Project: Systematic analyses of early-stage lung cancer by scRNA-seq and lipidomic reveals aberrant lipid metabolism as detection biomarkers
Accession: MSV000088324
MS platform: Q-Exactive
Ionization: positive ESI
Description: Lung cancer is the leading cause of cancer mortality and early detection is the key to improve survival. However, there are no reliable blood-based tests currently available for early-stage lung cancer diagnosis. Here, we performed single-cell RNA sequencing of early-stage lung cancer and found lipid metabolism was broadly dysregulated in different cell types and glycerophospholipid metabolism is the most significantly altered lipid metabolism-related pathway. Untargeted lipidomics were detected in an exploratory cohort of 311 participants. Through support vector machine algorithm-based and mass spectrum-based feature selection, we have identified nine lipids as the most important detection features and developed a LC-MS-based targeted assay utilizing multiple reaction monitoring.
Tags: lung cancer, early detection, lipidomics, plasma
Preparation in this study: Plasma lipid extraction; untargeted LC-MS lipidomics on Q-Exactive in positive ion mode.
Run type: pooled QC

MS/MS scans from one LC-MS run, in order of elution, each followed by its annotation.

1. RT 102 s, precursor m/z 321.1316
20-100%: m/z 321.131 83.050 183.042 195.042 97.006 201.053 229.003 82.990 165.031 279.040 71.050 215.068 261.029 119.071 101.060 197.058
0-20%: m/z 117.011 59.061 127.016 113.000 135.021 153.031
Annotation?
C15H22NaO6+; most likely C15H22O6 as [M+Na]+. No structure assigned. Another ion of the same compound would help confirm this. Confidence 0.92.
Peak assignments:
321.131: C15H22NaO6+ (precursor)
215.068: C11H12NaO3+
201.053: C10H10NaO3+
127.016: C7H4NaO+
119.071: C5H11O3+
101.060: C5H9O2+
83.050: C5H7O+
71.050: C4H7O+

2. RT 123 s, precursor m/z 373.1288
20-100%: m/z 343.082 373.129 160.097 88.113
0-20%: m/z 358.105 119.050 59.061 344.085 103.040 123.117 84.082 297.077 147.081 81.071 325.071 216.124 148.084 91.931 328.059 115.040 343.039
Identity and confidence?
C20H21O7+; most likely C20H20O7 as [M+H]+. No structure assigned. Confidence 1.00.
Possible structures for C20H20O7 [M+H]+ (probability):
Tangeritin, COc1ccc(-c2cc(=O)c3c(OC)c(OC)c(OC)c(OC)c3o2)cc1 (0.11)
5,6,7,8-tetramethoxy-2-(2-methoxyphenyl)chromen-4-one, COc1ccccc1-c1cc(=O)c2c(OC)c(OC)c(OC)c(OC)c2o1 (0.10)
something else (0.79)
Peak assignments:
373.129: C20H21O7+ (precursor)
358.105: C19H18O7+•
343.082: C18H15O7+
325.071: C18H13O6+
297.077: C17H13O5+
147.081: C10H11O+
123.117: C9H15+
119.050: C8H7O+
103.040: C4H7O3+
81.071: C6H9+

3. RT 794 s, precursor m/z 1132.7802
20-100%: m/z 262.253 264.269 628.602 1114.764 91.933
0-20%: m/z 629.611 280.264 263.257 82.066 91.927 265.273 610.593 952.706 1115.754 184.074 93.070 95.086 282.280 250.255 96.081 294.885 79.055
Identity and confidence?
C60H110NO18+; most likely C60H109NO18 as [M+H]+. No structure assigned. Class: Sphingolipids. Confidence 0.97.
Possible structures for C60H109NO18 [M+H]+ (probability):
CCCCCCCCC=CCCCCCCCCCCCCCC(=O)NC(COC1OC(CO)C(OC2OC(CO)C(OC3OC(CO)C(O)C(O)C3O)C(O)C2O)C(O)C1O)C(O)C=CCCC=CCCCCCCCCC (in silico) (0.13)
something else (0.87)
Peak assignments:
1115.754: C60H107O18+
1114.764: C60H108NO17+
629.611: C39H81O5+
282.280: C18H36NO+
280.264: C18H34NO+
264.269: C18H34N+
262.253: C18H32N+
95.086: C7H11+
93.070: C7H9+
82.066: C5H8N+

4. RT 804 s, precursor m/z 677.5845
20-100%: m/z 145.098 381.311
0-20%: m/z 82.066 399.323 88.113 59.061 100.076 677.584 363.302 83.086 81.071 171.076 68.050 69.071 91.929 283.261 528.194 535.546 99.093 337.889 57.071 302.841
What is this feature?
Ion formula C41H77N2O5+; adduct and structure open. Another ion of the same compound would help confirm this. Confidence 0.91.
Peak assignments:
677.584: C41H77N2O5+ (precursor)
399.323: C22H43N2O4+
381.311: C22H41N2O3+
363.302: C22H39N2O2+
145.098: C6H13N2O2+
100.076: C5H10NO+
88.113: C5H14N+
82.066: C5H8N+
59.061: C2H7N2+

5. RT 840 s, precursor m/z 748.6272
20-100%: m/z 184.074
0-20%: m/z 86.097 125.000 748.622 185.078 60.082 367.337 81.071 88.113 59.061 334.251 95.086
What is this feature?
Lipid PC O-34:0 (C42H86NO7P, [M+H]+); chains and positions are not fixed. Confidence 0.98.
Peak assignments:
748.622: C42H87NO7P+ (precursor)
125.000: C2H6O4P+
86.097: C5H12N+

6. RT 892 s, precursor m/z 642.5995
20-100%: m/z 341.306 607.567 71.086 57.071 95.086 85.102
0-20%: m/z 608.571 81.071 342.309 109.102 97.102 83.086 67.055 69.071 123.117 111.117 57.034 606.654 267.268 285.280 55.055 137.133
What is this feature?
Level 3: C39H76O5 | [M+NH4]+ | DG 18:0_18:0 or isomer.
Peak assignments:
607.567: C39H75O4+
341.306: C21H41O3+
285.280: C18H37O2+
267.268: C18H35O+
137.133: C10H17+
123.117: C9H15+
111.117: C8H15+
109.102: C8H13+
97.102: C7H13+
95.086: C7H11+
85.102: C6H13+
83.086: C6H11+
81.071: C6H9+
71.086: C5H11+

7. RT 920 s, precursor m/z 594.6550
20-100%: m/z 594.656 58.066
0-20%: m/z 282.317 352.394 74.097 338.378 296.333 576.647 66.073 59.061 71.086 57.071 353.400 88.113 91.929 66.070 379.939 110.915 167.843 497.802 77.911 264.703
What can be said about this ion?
Ion formula C40H84NO+; adduct and structure open. Confidence 0.94.
Peak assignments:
594.656: C40H84NO+ (precursor)
576.647: C40H82N+
352.394: C24H50N+
338.378: C23H48N+
296.333: C20H42N+
282.317: C19H40N+
88.113: C5H14N+
74.097: C4H12N+
71.086: C5H11+
58.066: C3H8N+
57.071: C4H9+

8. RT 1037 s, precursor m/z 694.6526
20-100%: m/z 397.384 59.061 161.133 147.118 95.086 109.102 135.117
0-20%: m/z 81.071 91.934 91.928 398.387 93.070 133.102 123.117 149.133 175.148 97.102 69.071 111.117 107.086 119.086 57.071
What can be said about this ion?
C47H84NO2+; most likely C47H80O2 as [M+NH4]+. No structure assigned. Class: Steroids and steroid derivatives. Confidence 0.98.
Possible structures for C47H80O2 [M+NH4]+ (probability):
CCCCCCCCC=CCC=CCCCCC(=O)OC1CCC2(C)C(=CCC3C2CCC2(C)C(C(C)CCC(CC)C(C)C)CCC32)C1 (in silico) (0.13)
CCCCCCCCCC=CC=CCCCCCC(=O)OC1CCC2(C)C(=CCC3C2CCC2(C)C(C(C)CCC(C)C(C)C)CCC32)C1 (0.04)
something else (0.83)
Peak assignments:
397.384: C29H49+
175.148: C13H19+
161.133: C12H17+
149.133: C11H17+
147.118: C11H15+
135.117: C10H15+
133.102: C10H13+
123.117: C9H15+
119.086: C9H11+
111.117: C8H15+
109.102: C8H13+
107.086: C8H11+
97.102: C7H13+
95.086: C7H11+
93.070: C7H9+
81.071: C6H9+
69.071: C5H9+
57.071: C4H9+

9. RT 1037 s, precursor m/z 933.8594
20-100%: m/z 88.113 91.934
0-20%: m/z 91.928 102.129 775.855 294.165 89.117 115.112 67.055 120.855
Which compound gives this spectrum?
Ion formula C58H113N2O6+; adduct and structure open. Another ion of the same compound would help confirm this. Confidence 0.94.
Peak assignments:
115.112: C7H15O+
102.129: C6H16N+
88.113: C5H14N+
67.055: C5H7+
